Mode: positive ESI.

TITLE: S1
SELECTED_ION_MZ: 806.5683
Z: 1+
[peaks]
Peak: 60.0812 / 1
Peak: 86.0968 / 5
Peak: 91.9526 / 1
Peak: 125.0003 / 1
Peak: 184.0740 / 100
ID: Main product ions: 184.0740 C5H15NO4P+, 86.0968 C5H12N+. Lipid: PC 38:6 (C46H80NO8P, [M+H]+). Sum composition; the individual chains are not resolved. RT = 8.6 min Collision energy 27.5.

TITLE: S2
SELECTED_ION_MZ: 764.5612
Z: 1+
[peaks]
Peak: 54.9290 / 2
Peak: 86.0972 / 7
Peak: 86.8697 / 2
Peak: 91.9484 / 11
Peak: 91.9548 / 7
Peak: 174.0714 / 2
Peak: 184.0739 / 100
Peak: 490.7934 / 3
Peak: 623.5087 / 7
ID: Assigned ions: 623.5087 C41H67O4+, 184.0739 C5H15NO4P+, 86.0972 C5H12N+. Lipid: PC O-36:6 (C44H78NO7P, [M+H]+). Only the total of carbons and double bonds is known. RT = 8.7 min Collision energy 27.5.

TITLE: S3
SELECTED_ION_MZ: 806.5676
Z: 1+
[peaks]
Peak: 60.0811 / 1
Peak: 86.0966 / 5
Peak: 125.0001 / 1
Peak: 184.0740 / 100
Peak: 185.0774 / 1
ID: Fragment formulas: 184.0740 C5H15NO4P+, 86.0966 C5H12N+. phosphatidylcholine; PC 38:6; C46H80NO8P; [M+H]+. RT = 9.0 min Collision energy 27.5.

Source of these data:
Organism or sample type: Mus musculus
Acquired on: Thermo Q Exactive Orbitrap
Study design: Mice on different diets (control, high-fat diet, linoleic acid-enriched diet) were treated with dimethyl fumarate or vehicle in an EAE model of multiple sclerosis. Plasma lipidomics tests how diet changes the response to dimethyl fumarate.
This injection: treatment: dimethyl fumarate; material: blood plasma; medium: control diet; chromatography: Reversed phase; Thermo Acclaim C30 (150 x 2.1mm,3um); sample source: Plasma
Data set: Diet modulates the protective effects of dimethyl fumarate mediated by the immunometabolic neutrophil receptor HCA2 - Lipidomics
